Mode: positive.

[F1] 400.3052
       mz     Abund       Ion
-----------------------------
  57.0706     0.296   C4H9+
  85.0289     0.402 C4H5O2+
  86.0324     0.108
  89.0601     0.341
  92.0215     0.067
  93.0703     0.106   C7H9+
 121.0648     0.582  C8H9O+
 133.0857     0.179
 165.0908     0.270 C10H13O2+
 177.1120     0.059
 209.1171     0.079 C12H17O3+
 271.1532     1.000
 277.2165     0.050
 383.2788     0.388
Result: Level 3: CAR 15:1;O | C22H41NO5 | [M+H]+. Eluted at 188 s.

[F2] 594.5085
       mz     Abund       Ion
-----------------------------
  67.0549     0.522   C5H7+
  69.0705     0.372   C5H9+
  81.0704     1.000   C6H9+
  83.0859     0.257  C6H11+
  92.0213     0.417
  95.0859     0.787  C7H11+
  97.1015     0.227  C7H13+
 104.1073     0.329
 109.1014     0.479  C8H13+
 123.1166     0.256  C9H15+
 135.1167     0.243 C10H15+
 279.2315     0.594
 531.4756     0.305
 559.4695     0.350
Result: Ion formula C36H68NO5+; adduct and structure open. Estimated probability 0.93. Eluted at 762 s.

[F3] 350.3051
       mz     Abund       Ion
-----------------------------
  67.0550     0.178   C5H7+
  69.0705     0.149   C5H9+
  81.0704     0.198   C6H9+
  93.0702     0.176   C7H9+
  95.0859     0.223  C7H11+
 121.1013     0.190  C9H13+
 124.1120     0.333 C8H14N+
 133.1041     0.151
 136.0522     1.000 C8H8O2+•
 171.1188     0.133
 193.0644     0.487
 277.0855     0.534
 333.2772     0.375
 350.3052     0.270 precursor
Result: Ion formula C22H40NO2+; adduct and structure open. Estimated probability 0.99. Eluted at 164 s.

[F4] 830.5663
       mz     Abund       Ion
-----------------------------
  71.0736     0.109
  79.0548     0.076   C6H7+
  81.0703     0.108   C6H9+
  86.0969     0.799 C5H12N+
  91.0546     0.107   C7H7+
  93.0704     0.070   C7H9+
  95.0858     0.104  C7H11+
 105.0702     0.083   C8H9+
 124.9996     0.127
 146.9815     0.947 C2H5NaO4P+
 184.0731     1.000
 647.4988     0.442 C34H73NaO7P+
 771.4917     0.272
 830.5648     0.868 precursor
Result: Ion formula C46H82NNaO8P+; adduct and structure open. Likely class: Glycerophospholipids. Estimated probability 0.92. Eluted at 858 s.

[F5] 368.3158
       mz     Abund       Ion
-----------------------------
  67.0549     0.272   C5H7+
  69.0705     0.210   C5H9+
  81.0706     0.308   C6H9+
  93.0703     0.194   C7H9+
  95.0861     0.269  C7H11+
 119.0493     0.761  C8H7O+
 133.0648     0.258  C9H9O+
 149.0595     1.000 C9H9O2+
 191.1063     0.417 C12H15O2+
 219.1379     0.293
 247.1319     0.376
 333.2785     0.675
 350.3060     0.506 C22H40NO2+ loss of H2O
 351.2877     0.580
Result: Ion formula C22H42NO3+; adduct and structure open. Estimated probability 0.98. Eluted at 164 s.

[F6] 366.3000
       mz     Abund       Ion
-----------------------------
  67.0548     0.189   C5H7+
  69.0704     0.157   C5H9+
  71.0862     0.202  C5H11+
  81.0705     0.249   C6H9+
  83.0860     0.172  C6H11+
  95.0860     0.334  C7H11+
 109.1016     0.206  C8H13+
 137.0957     0.260 C9H13O+
 151.1114     1.000 C10H15O+
 233.1892     0.327
 331.2622     0.613
 348.2898     0.987 C22H38NO2+ loss of H2O
 349.2723     0.839
 366.3015     0.387 precursor
Result: Ion formula C22H40NO3+; adduct and structure open. Estimated probability 0.99. Eluted at 151 s.

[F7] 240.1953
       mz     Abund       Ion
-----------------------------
  67.0548     0.325   C5H7+
  69.0705     0.237   C5H9+
  81.0704     0.775   C6H9+
  93.0701     0.250   C7H9+
  95.0860     1.000  C7H11+
  98.9755     0.356
 107.0857     0.344  C8H11+
 109.1014     0.322  C8H13+
 121.1010     0.553  C9H13+
 127.0725     0.685
 135.1166     0.253 C10H15+
 194.1902     0.351 C13H24N+ loss of CH2O2
 223.1693     0.391 C14H23O2+ loss of NH3
 240.1952     0.555 precursor
Result: Ion formula C14H26NO2+; adduct and structure open. Estimated probability 0.99. Eluted at 120 s.

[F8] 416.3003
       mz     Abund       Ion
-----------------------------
  57.0708     0.539   C4H9+
  58.0294     0.354 C2H4NO+
  59.0498     0.261  C3H7O+
  69.0704     0.385   C5H9+
  71.0863     0.493  C5H11+
  81.0702     0.128   C6H9+
  83.0859     0.108  C6H11+
  85.1014     0.127  C6H13+
  91.0393     0.675 C3H7O3+
  95.0858     0.124  C7H11+
 119.0856     0.839  C9H11+
 268.2996     1.000 C18H38N+
 296.2943     0.548
 311.3044     0.289
Result: Ion formula C22H42NO6+; adduct and structure open. Estimated probability 0.92. Eluted at 496 s.

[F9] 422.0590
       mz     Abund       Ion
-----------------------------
  58.0659     0.062  C3H8N+
  59.0499     0.103  C3H7O+
  59.0611     0.039 C2H7N2+
  89.0601     0.185 C4H9O2+
  92.0499     0.161
 103.0755     0.039 C5H11O2+
 122.0601     0.080 C7H8NO+
 133.0858     0.078 C6H13O3+
 152.0703     0.075 C8H10NO2+
 192.0629     0.084
 290.0902     0.039 C15H13N3NaO2+
 300.2775     0.066
 358.0956     0.039
 422.0587     1.000 precursor
Result: Ion C16H15F2N3NaO5S+, likely [M+Na]+ of C16H15F2N3O5S; structure open. Estimated probability 0.93. Eluted at 110 s.
Structure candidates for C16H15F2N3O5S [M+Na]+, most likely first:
  COc1ccnc(CS(=O)(=O)c2nc3ccc(OC(F)F)cc3[nH]2)c1OC (52%)
  COc1ccnc(CS(=O)(=O)c2nc3ccccc3n2OC(F)F)c1OC (7%)
  COc1cc[n+]([O-])c(CS(=O)c2nc3ccc(OC(F)F)cc3[nH]2)c1OC (4%)
  none of these (37%)

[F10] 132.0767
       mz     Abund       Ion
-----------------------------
  86.0604     0.023
  86.0969     0.230
  87.0558     0.037
  90.0554     1.000 C3H8NO2+ loss of CH2N2
 114.0662     0.025
 132.0766     0.608 precursor
Result: Ion formula C4H10N3O2+; adduct and structure open. Estimated probability 1.00. Eluted at 96 s.

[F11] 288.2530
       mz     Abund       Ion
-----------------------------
  57.0706     0.031   C4H9+
  70.0658     0.114  C4H8N+
  71.0860     0.025  C5H11+
  88.0762     0.595 C4H10NO+
  95.0857     0.030  C7H11+
 106.0866     1.000 C4H12NO2+
 227.2003     0.196 C14H27O2+ loss of C2H7NO
 270.2423     0.029
 288.2531     0.210 precursor
Result: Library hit: Lauryl diethanolamide; C16H33NO3; [M+H]+; CCCCCCCCCCCC(=O)N(CCO)CCO. Chain isomers are possible. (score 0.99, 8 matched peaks). Eluted at 164 s.

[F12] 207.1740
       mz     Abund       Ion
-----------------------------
  67.0547     0.104   C5H7+
  81.0703     0.273   C6H9+
  84.9601     0.370
  92.0229     0.213
  95.0858     0.308  C7H11+
 107.0856     0.202  C8H11+
 109.1014     0.240 C8H13+ loss of C6H10O
 119.0852     0.274 C9H11+ loss of C5H12O
 125.0711     0.207
 133.1010     0.398 C10H13+ loss of C4H10O
 147.1166     0.198 C11H15+ loss of C3H8O
 149.0599     0.219
 189.1636     0.678 C14H21+ loss of H2O
 207.1737     1.000 precursor
Result: Ion formula C14H23O+; adduct and structure open. Estimated probability 1.00. Eluted at 476 s.

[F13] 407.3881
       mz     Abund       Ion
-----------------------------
  55.0549     0.290   C4H7+
  57.0706     0.381   C4H9+
  69.0705     1.000   C5H9+
  71.0860     0.344  C5H11+
  81.0704     0.439   C6H9+
  83.0859     0.623  C6H11+
  85.1015     0.203  C6H13+
  89.0600     0.244
  95.0860     0.405  C7H11+
  97.1015     0.758  C7H13+
 109.1010     0.204  C8H13+
 111.1170     0.377  C8H15+
 123.1167     0.241  C9H15+
 151.0962     0.322
Result: Ion formula C27H51O2+; adduct and structure open. Estimated probability 0.96. Eluted at 435 s.

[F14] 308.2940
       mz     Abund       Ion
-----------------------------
  55.0550     0.260   C4H7+
  57.0706     0.225   C4H9+
  67.0549     0.409   C5H7+
  69.0705     0.632   C5H9+
  71.0861     0.217  C5H11+
  81.0704     0.872   C6H9+
  83.0860     0.605  C6H11+
  95.0859     1.000  C7H11+
  97.1014     0.385  C7H13+
 109.1015     0.528  C8H13+
 121.1016     0.208  C9H13+
 273.2579     0.402 C20H33+ loss of H2O + NH3
 291.2675     0.620
 308.2945     0.731 precursor
Result: Ion formula C20H38NO+; adduct and structure open. Estimated probability 1.00. Eluted at 203 s.

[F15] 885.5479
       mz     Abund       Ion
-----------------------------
  67.0550     0.223   C5H7+
  69.0707     0.220   C5H9+
  79.0548     0.133   C6H7+
  81.0704     0.179   C6H9+
  83.0861     0.148  C6H11+
  91.0546     0.177   C7H7+
  93.0701     0.149   C7H9+
  95.0860     0.245  C7H11+
 109.1014     0.134  C8H13+
 119.0856     0.114  C9H11+
 184.0731     0.120 C9H12O4+•
 339.2891     0.438 C21H39O3+
 625.5187     1.000
 626.5189     0.162
Result: Ion C47H82O13P+, likely [M+H]+ of C47H81O13P; structure open. Estimated probability 0.97. Eluted at 677 s.

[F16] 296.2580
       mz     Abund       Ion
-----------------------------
  57.0706     0.477   C4H9+
  67.0550     0.520   C5H7+
  69.0705     0.723   C5H9+
  71.0862     0.764  C5H11+
  81.0704     1.000   C6H9+
  83.0860     0.325  C6H11+
  93.0702     0.331   C7H9+
  95.0859     0.724  C7H11+
 109.1016     0.541  C8H13+
 121.1012     0.459  C9H13+
 141.1271     0.652 C9H17O+
 261.2204     0.323
 279.2315     0.970 C18H31O2+ loss of NH3
 296.2581     0.687 precursor
Result: Ion formula C18H34NO2+; adduct and structure open. Estimated probability 1.00. Eluted at 171 s.

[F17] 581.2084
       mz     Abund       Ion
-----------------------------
  59.0499     0.112  C3H7O+
  89.0601     0.112
 103.0756     0.044 C5H11O2+
 116.9681     0.687 C3FNOS+•
 133.0859     0.033
 147.1012     0.024
 152.9884     0.022
 195.0358     1.000
 196.0394     0.045
 449.1952     0.021
 508.2087     0.021
Result: Best formula C32H31F3N2O3S as [M+H]+; not identified further. Eluted at 118 s.

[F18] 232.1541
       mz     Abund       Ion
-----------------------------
  58.0659     0.100
  60.0815     0.089 C3H10N+
  71.0497     0.022  C4H7O+
  85.0289     1.000 C4H5O2+
  99.0444     0.028
 118.0863     0.029
 128.0706     0.041
 144.1020     0.023 C7H14NO2+ loss of C4H8O2
 158.0811     0.023
 173.0806     0.180 C8H13O4+ loss of C3H9N
 232.1537     0.411 precursor
Result: Lipid CAR 4:0 (C11H22NO4, [M]+), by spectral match. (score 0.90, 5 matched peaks). Eluted at 97 s.

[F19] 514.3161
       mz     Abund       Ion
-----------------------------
  59.0499     0.029
  83.0860     0.143  C6H11+
  89.0601     0.024
 100.1123     1.000 C6H14N+
 101.1156     0.027
 119.0855     0.214  C9H11+
 135.0803     0.034
 139.1226     0.052
 415.2109     0.051
 514.3142     0.069 precursor
Result: Tentative composition C30H44NO6+. Estimated probability 0.81. Eluted at 126 s.

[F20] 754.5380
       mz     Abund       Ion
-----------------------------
  57.0707     0.184   C4H9+
  67.0549     0.189   C5H7+
  71.0862     0.221  C5H11+
  81.0705     0.185   C6H9+
  85.1017     0.123  C6H13+
  91.0546     0.217   C7H7+
  93.0703     0.157   C7H9+
  95.0860     0.233  C7H11+
 105.0701     0.127   C8H9+
 119.0856     0.147  C9H11+
 184.0732     0.272 C5H15NO4P+
 327.2887     0.340
 613.5187     1.000 C40H69O4+
 614.5187     0.181
Result: Ion formula C42H77NO8P+; adduct and structure open. Estimated probability 1.00. Eluted at 876 s.

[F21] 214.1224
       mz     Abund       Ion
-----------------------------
  57.0705     0.009
  71.0859     0.007
  74.0969     0.010
  88.0760     0.020 C4H10NO+
  95.0859     0.009
 158.0959     0.009
 185.0833     0.028
 186.0911     0.285 C12H12NO+ loss of C2H4
 187.0943     0.013
 214.1222     1.000 precursor
Result: Ion C14H16NO+, likely [M+H]+ of C14H15NO; structure open. Estimated probability 0.95. Eluted at 139 s.

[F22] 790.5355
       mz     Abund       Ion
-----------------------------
  57.0706     0.181   C4H9+
  67.0549     0.193   C5H7+
  71.0861     0.135  C5H11+
  81.0704     0.316   C6H9+
  86.0969     0.772 C5H12N+
  91.0545     0.135   C7H7+
  95.0859     0.234  C7H11+
 102.0550     0.271 C4H8NO2+
 146.9815     1.000 C2H5NaO4P+
 184.0730     0.937
 575.5033     0.959
 607.4707     0.385
 731.4592     0.272
 790.5336     0.810 precursor
Result: Ion formula C43H78NNaO8P+; adduct and structure open. Estimated probability 0.93. Eluted at 743 s.

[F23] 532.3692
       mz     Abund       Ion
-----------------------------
  59.0499     0.388  C3H7O+
  73.0290     0.056 C3H5O2+
  87.0445     0.130 C4H7O2+
  89.0602     1.000 C4H9O2+
 101.0600     0.119 C5H9O2+
 103.0756     0.230 C5H11O2+
 133.0858     0.449 C6H13O3+
 147.1014     0.212 C7H15O3+
 177.1117     0.108 C8H17O4+
 191.1279     0.098 C9H19O4+
 205.1427     0.042
 235.1535     0.059
 515.3424     0.256 C24H51O11+ loss of NH3
 532.3685     0.168 precursor
Result: Ion C24H54NO11+, likely [M+NH4]+ of C24H50O11; structure open. Estimated probability 0.95. Eluted at 110 s.
Structure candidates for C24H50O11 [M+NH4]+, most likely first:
  COCCOCCOCCOCCOCCOCCOCCOCCOCCOCCOC(C)C (11%)
  none of these (89%)

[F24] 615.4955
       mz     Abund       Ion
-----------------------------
  67.0549     0.292   C5H7+
  69.0707     0.134   C5H9+
  79.0549     0.137   C6H7+
  81.0704     0.394   C6H9+
  83.0859     0.133  C6H11+
  93.0703     0.202   C7H9+
  95.0859     0.298  C7H11+
 105.0699     0.120   C8H9+
 107.0856     0.172  C8H11+
 109.1014     0.165  C8H13+
 119.0858     0.135  C9H11+
 135.1164     0.122 C10H15+
 597.4836     0.166
 615.4964     1.000 precursor
Result: Ion formula C39H67O5+; adduct and structure open. Likely class: Glycerolipids. Estimated probability 0.99. Eluted at 876 s.

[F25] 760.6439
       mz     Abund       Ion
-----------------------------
  57.0707     0.122   C4H9+
  67.0549     0.119   C5H7+
  69.0704     0.043   C5H9+
  81.0704     0.151   C6H9+
  86.0969     0.172 C5H12N+
  88.0761     0.044 C4H10NO+
  95.0859     0.123  C7H11+
 109.1014     0.073  C8H13+
 124.9998     0.099
 127.1118     0.065 C8H15O+
 184.0731     1.000 C9H12O4+•
 185.0765     0.067
 463.3771     0.284
 599.5031     0.120 C39H67O4+
Result: Formula only (level 4): ion C47H86NO6+; adduct uncertain. Eluted at 1006 s.

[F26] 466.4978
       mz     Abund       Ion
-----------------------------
  57.0706     0.114   C4H9+
  67.0548     0.110   C5H7+
  69.0704     0.036   C5H9+
  71.0498     0.142  C4H7O+
  71.0863     0.147  C5H11+
  81.0703     0.129   C6H9+
  85.1019     0.031  C6H13+
  89.0600     0.081
  92.0223     0.108
  95.0857     0.171  C7H11+
 109.1012     0.114  C8H13+
 183.1742     0.755 C12H23O+
 284.3310     0.098 C19H42N+
 466.4981     1.000 precursor
Result: Ion formula C31H64NO+; adduct and structure open. Estimated probability 0.94. Eluted at 525 s.
Structure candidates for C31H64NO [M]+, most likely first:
  CCCCCCCCCCCCCCCCC[N+](C)(C)CCCC(=O)CCCCCCCC (in silico) (14%)
  none of these (86%)

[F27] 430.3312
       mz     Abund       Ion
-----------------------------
  67.0548     0.026
  69.0705     0.027
  81.0704     0.032
  95.0860     0.032
 116.9680     0.045
 120.0808     1.000 C8H10N+
 121.0844     0.028
 131.0491     0.024
 166.0860     0.651 C9H12NO2+
 174.1488     0.026
 195.0361     0.040
 237.0827     0.032
 297.2773     0.033
 430.3318     0.047 precursor
Result: Ion C27H44NO3+, likely [M+H]+ of C27H43NO3; structure open. Estimated probability 0.97. Eluted at 344 s.

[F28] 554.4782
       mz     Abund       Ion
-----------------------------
  59.0611     0.346
  67.0549     0.403   C5H7+
  69.0705     0.539   C5H9+
  81.0705     1.000   C6H9+
  83.0861     0.594  C6H11+
  95.0860     0.777  C7H11+
 109.1015     0.478  C8H13+
 207.1746     0.403 C14H23O+
 225.1846     0.396 C14H25O2+
 243.1951     0.367 C14H27O3+
 497.2799     0.643
 498.2834     0.514
 505.4253     0.488 C32H57O4+ loss of CH7NO
 537.4508     0.384
Result: Ion formula C33H64NO5+; adduct and structure open. Estimated probability 0.92. Eluted at 597 s.

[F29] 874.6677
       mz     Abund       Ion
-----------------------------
  86.0969     0.207 C5H12N+
 124.9998     0.106 C2H6O4P+
 146.9816     0.022
 184.0731     1.000 C5H15NO4P+
 874.6661     0.109 precursor
Result: Ion C52H93NO7P+, likely [M+H]+ of C52H92NO7P; structure open. Likely class: Glycerophospholipids. Estimated probability 0.98. Eluted at 941 s.

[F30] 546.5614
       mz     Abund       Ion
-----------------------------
  55.0550     0.045   C4H7+
  57.0707     0.122   C4H9+
  67.0548     0.035   C5H7+
  69.0705     0.038   C5H9+
  71.0862     0.095  C5H11+
  81.0704     0.052   C6H9+
  83.0860     0.057  C6H11+
  85.1016     0.064  C6H13+
  95.0859     0.048  C7H11+
 100.1124     0.147 C6H14N+
 195.0364     0.053
 284.3309     0.256 C19H42N+
 352.3569     0.062
 546.5611     1.000 precursor
Result: Ion C37H72NO+, likely [M+H]+ of C37H71NO; structure open. Estimated probability 0.91. Eluted at 1014 s.

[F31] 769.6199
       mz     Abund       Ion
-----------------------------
  67.0549     0.067   C5H7+
  69.0706     0.075   C5H9+
  81.0706     0.077   C6H9+
  86.0969     0.215 C5H12N+
  95.0860     0.087  C7H11+
 120.9661     0.095
 124.9999     0.097 C2H6O4P+
 164.0079     0.063
 184.0731     1.000 C5H15NO4P+
 262.2527     0.175 C18H32N+
 264.2674     0.079
 534.5972     0.095 C37H76N+
 610.5914     0.179
 628.6030     0.270 C42H78NO2+
Result: Ion formula C44H86N2O6P+; adduct and structure open. Likely class: Organic phosphoric acids and derivatives. Estimated probability 0.92. Eluted at 933 s.

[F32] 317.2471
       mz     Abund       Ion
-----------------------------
  67.0549     0.298   C5H7+
  81.0704     0.250   C6H9+
  91.0547     0.221   C7H7+
  93.0703     0.206   C7H9+
  95.0860     0.217  C7H11+
 105.0702     0.323   C8H9+
 119.0858     0.256  C9H11+
 131.0857     0.364 C10H11+
 133.1013     0.192 C10H13+
 145.1007     0.271 C11H13+
 157.1008     0.194 C12H13+
 201.1278     0.160 C14H17O+
 285.2222     0.308 C20H29O+ loss of CH4O
 317.2472     1.000 precursor
Result: Ion formula C21H33O2+; adduct and structure open. Estimated probability 1.00. Eluted at 231 s.

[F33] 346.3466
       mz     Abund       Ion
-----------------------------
  57.0705     0.018   C4H9+
  71.9669     0.017
 103.0587     0.018
 108.0808     0.019 C7H10N+
 119.0859     0.018  C9H11+
 121.0887     0.033 C8H11N+•
 134.0959     0.193 C9H12N+
 243.1611     0.020
 346.3462     1.000 precursor
Result: Ion formula C24H44N+; adduct and structure open. Estimated probability 0.97. Eluted at 339 s.

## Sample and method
Organism: Homo sapiens
MS platform: Q-Exactive MS
Study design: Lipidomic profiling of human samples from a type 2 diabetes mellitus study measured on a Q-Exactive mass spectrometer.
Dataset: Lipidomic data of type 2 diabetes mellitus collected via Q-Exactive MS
